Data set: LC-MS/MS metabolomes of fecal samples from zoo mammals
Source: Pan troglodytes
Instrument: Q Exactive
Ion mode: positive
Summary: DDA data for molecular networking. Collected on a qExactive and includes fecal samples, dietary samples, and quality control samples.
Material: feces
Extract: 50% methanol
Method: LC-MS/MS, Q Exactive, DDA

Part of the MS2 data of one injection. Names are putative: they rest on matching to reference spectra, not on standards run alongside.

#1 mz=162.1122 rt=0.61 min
{72.0807, 1%}(C4H10N+) {79.0542, 4%}(C6H7+) {81.0698, 16%}(C6H9+)
{82.0650, 1%} {84.0807, 1%}(C5H10N+) {85.0646, 1%}(C5H9O+)
{91.0543, 1%}(C7H7+) {97.0647, 2%}(C6H9O+) {98.0601, 1%}
{105.0335, 1%} {108.0806, 2%}(C7H10N+) {109.0647, 9%}(C7H9O+)
{126.0913, 8%}(C7H12NO+) {127.0753, 13%}(C7H11O2+) {144.0655, 1%}
{144.1018, 7%}(C7H14NO2+) {145.0860, 1%}(C7H13O3+) {162.1124, 100%}(precursor)
ID: The ion is C7H16NO3+. Estimated probability 1.00.

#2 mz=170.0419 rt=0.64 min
{72.0807, 11%} {74.0602, 4%} {98.9842, 5%}
{134.0601, 4%} {152.0318, 100%}(C5H7NNaO3+) {152.0706, 41%}
{153.0739, 7%} {170.0423, 41%}(precursor)
ID: C5H9NO4, seen as [M+Na]+; assigned to glutamic acid, NC(CCC(=O)O)C(=O)O. Estimated probability 0.92.
Structure candidates for C5H9NO4 [M+Na]+, most likely first: 0.92 glutamic acid, NC(CCC(=O)O)C(=O)O; 0.08 something else

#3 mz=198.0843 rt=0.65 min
{58.0654, 2%} {85.0285, 3%} {85.0759, 2%}
{86.0964, 3%} {98.9842, 18%} {135.0915, 2%}
{137.0685, 3%}(C5H10N2NaO+) {138.0221, 8%} {138.0525, 58%}(C5H9NNaO2+)
{139.0152, 5%} {152.0474, 3%} {153.0634, 57%}(C5H10N2NaO2+)
{155.0791, 21%}(C5H12N2NaO2+) {167.0813, 2%} {179.9905, 3%}
{180.0649, 2%} {181.0583, 39%}(C6H10N2NaO3+) {198.0853, 100%}(precursor)
ID: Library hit: Citrulline; C6H13N3O3; [M+Na]+; NC(=O)NCCCC(N)C(=O)O. Belongs to Organic acids and derivatives / Carboxylic acids and derivatives.

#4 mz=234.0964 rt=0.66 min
{74.0600, 9%}(C3H8NO+) {85.0285, 5%}(C4H5O2+) {90.0550, 26%}(C3H8NO2+)
{95.0603, 7%} {97.0284, 26%}(C5H5O2+) {99.0917, 8%}
{102.0549, 32%}(C4H8NO2+) {122.0601, 5%}(C7H8NO+) {126.0549, 5%}(C6H8NO2+)
{127.0390, 12%}(C6H7O3+) {130.0499, 6%}(C5H8NO3+) {136.0481, 14%}
{143.0576, 16%} {144.0656, 6%}(C6H10NO3+) {152.0708, 5%}(C8H10NO2+)
{156.0653, 5%}(C7H10NO3+) {161.0683, 8%} {168.0654, 22%}(C8H10NO3+)
{170.0812, 23%}(C8H12NO3+) {172.0603, 11%}(C7H10NO4+) {188.0918, 45%}(C8H14NO4+)
{190.0715, 7%}(C7H12NO5+) {197.0919, 9%} {198.0761, 16%}(C9H12NO4+)
{215.1024, 11%} {216.0864, 100%}(C9H14NO5+) {216.1223, 6%}
{234.0968, 44%}(precursor)
ID: The ion is C9H16NO6+. Class: Carboxylic acids and derivatives. Estimated probability 1.00.

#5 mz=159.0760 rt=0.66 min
{58.0654, 2%} {70.0652, 96%}(C4H8N+) {86.0599, 3%}
{97.0762, 2%} {113.0709, 100%}(C5H9N2O+) {114.0549, 31%}(C5H8NO2+)
{115.0866, 15%}(C5H11N2O+) {116.0705, 5%}(C5H10NO2+) {141.0658, 4%}(C6H9N2O2+)
{142.0503, 2%} {159.0763, 64%}(precursor)
ID: The ion is C6H11N2O3+. Class: Carboxylic acids and derivatives. Estimated probability 1.00.

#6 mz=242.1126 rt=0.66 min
{121.0760, 34%}(C7H9N2+) {150.1026, 6%}(C8H12N3+) {165.0658, 14%}(C8H9N2O2+)
{167.0815, 46%}(C8H11N2O2+) {183.0765, 3%} {196.1079, 100%}(C9H14N3O2+)
{211.0712, 27%}(C9H11N2O4+) {224.1037, 2%} {242.1135, 60%}(precursor)
ID: Ion C10H16N3O4+, likely [M+H]+ of C10H15N3O4; structure open. Class: Carboxylic acids and derivatives. Estimated probability 0.99.

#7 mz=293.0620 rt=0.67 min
{69.0336, 3%} {71.0492, 3%} {81.0335, 35%}(C5H5O+)
{84.0443, 3%} {85.0283, 6%}(C4H5O2+) {97.0285, 5%}(C5H5O2+)
{98.9842, 2%} {99.0441, 5%}(C5H7O2+) {109.0284, 100%}(C6H5O2+)
{110.0600, 2%} {113.0596, 2%} {114.0551, 3%}
{127.0389, 17%}(C6H7O3+) {130.0501, 4%} {141.0545, 4%}(C7H9O3+)
{148.0604, 4%} {152.0704, 2%} {160.0602, 2%}
{170.0810, 3%} {195.0867, 5%} {208.0603, 2%}
{226.0710, 7%} {230.1021, 5%} {246.0970, 2%}
{268.8900, 2%} {274.0926, 4%} {274.1285, 3%}
ID: The ion is C12H14NaO7+. This ion alone may not settle the call. Estimated probability 0.96.

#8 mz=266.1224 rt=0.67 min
{86.0600, 7%}(C4H8NO+) {87.0441, 4%} {98.0600, 9%}(C5H8NO+)
{104.0705, 5%}(C4H10NO2+) {116.0706, 11%}(C5H10NO2+) {122.0712, 2%}
{128.0706, 2%}(C6H10NO2+) {182.0811, 13%}(C9H12NO3+) {194.0810, 6%}(C10H12NO3+)
{212.0916, 5%}(C10H14NO4+) {230.1021, 25%}(C10H16NO5+) {248.1126, 100%}(C10H18NO6+)
{266.1231, 6%}(precursor)
ID: Level 3: related to the [M+H]+ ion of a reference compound, O=CC(NCC(O)CO)C(O)C(O)C(O)CO, with +C (+12.0000 Da). That gives C10H19NO7 ([M+H]+). The scaffold is a hypothesis.

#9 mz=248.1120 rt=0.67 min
{69.0336, 3%}(C4H5O+) {74.0601, 2%}(C3H8NO+) {81.0335, 2%}(C5H5O+)
{84.0444, 3%}(C4H6NO+) {86.0600, 18%}(C4H8NO+) {87.0440, 20%}(C4H7O2+)
{96.0441, 2%}(C5H6NO+) {97.0284, 9%}(C5H5O2+) {98.0600, 35%}(C5H8NO+)
{98.9841, 9%} {104.0705, 11%}(C4H10NO2+) {109.0285, 3%}(C6H5O2+)
{116.0706, 27%}(C5H10NO2+) {126.0549, 3%}(C6H8NO2+) {127.0390, 5%}(C6H7O3+)
{128.0705, 10%}(C6H10NO2+) {140.0707, 2%}(C7H10NO2+) {144.0656, 5%}(C6H10NO3+)
{147.0764, 2%} {158.0812, 3%}(C7H12NO3+) {162.0756, 3%}(C6H12NO4+)
{164.0706, 6%}(C9H10NO2+) {173.0209, 3%} {182.0811, 27%}(C9H12NO3+)
{194.0811, 13%}(C10H12NO3+) {212.0908, 11%}(C10H14NO4+) {230.1018, 46%}(C10H16NO5+)
{248.1127, 100%}(precursor)
ID: The ion is C10H18NO6+. Estimated probability 1.00. Possibly an in-source product of 8.

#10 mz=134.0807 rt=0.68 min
{55.0181, 9%}(C3H3O+) {55.0546, 5%}(C4H7+) {56.0498, 17%}(C3H6N+)
{57.0338, 22%}(C3H5O+) {58.0654, 11%}(C3H8N+) {70.0652, 36%}(C4H8N+)
{71.0492, 7%}(C4H7O+) {72.0808, 6%}(C4H10N+) {72.9370, 5%}
{74.0236, 48%}(C2H4NO2+) {74.0600, 28%}(C3H8NO+) {75.0440, 10%}(C3H7O2+)
{84.0443, 5%}(C4H6NO+) {88.0016, 13%} {88.0215, 22%}
{88.0393, 32%}(C3H6NO2+) {88.0756, 70%}(C4H10NO+) {90.0552, 6%}(C3H8NO2+)
{91.0582, 9%} {93.0201, 5%} {93.0546, 5%}(C3H9O3+)
{98.0600, 100%}(C5H8NO+) {99.0440, 15%}(C5H7O2+) {116.0339, 5%}
{116.0706, 43%}(C5H10NO2+) {116.1070, 14%} {117.0546, 8%}(C5H9O3+)
{134.0811, 30%}(precursor)
ID: Ion C5H12NO3+, likely [M+H]+ of C5H11NO3; structure open. Estimated probability 0.92.
Structure candidates for C5H11NO3 [M+H]+, most likely first: 0.06 2-Amino-4-hydroxy-3-methylbutanoic acid, CC(CO)C(N)C(=O)O; 0.06 CC(C)(O)C(N)C(=O)O; 0.04 CCC(O)C(N)C(=O)O; 0.84 something else

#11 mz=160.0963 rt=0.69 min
{55.0546, 4%}(C4H7+) {58.0654, 2%}(C3H8N+) {60.0810, 13%}(C3H10N+)
{70.0652, 5%}(C4H8N+) {74.0599, 2%}(C3H8NO+) {79.0541, 3%}(C6H7+)
{82.0652, 1%} {83.0490, 2%}(C5H7O+) {84.0807, 2%}(C5H10N+)
{86.0600, 2%}(C4H8NO+) {87.0440, 6%}(C4H7O2+) {90.0549, 2%}(C3H8NO2+)
{96.0441, 1%} {96.0806, 7%}(C6H10N+) {97.0646, 2%}(C6H9O+)
{100.0756, 5%}(C5H10NO+) {101.0596, 22%}(C5H9O2+) {102.0549, 1%}
{104.0705, 1%} {107.0492, 1%} {114.0550, 5%}(C5H8NO2+)
{114.0913, 32%}(C6H12NO+) {116.0706, 1%}(C5H10NO2+) {124.0755, 7%}(C7H10NO+)
{125.0597, 5%}(C7H9O2+) {142.0862, 26%}(C7H12NO2+) {143.0711, 1%}(C7H11O3+)
{160.0968, 100%}(precursor)
ID: The ion is C7H14NO3+. Estimated probability 1.00.

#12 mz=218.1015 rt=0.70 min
{82.0651, 5%}(C5H8N+) {126.0913, 13%}(C7H12NO+) {154.0861, 5%}(C8H12NO2+)
{172.0967, 100%}(C8H14NO3+) {218.1021, 16%}(precursor)
ID: Ion C9H16NO5+, likely [M+H]+ of C9H15NO5; structure open. Class: Carboxylic acids and derivatives. Estimated probability 0.99.
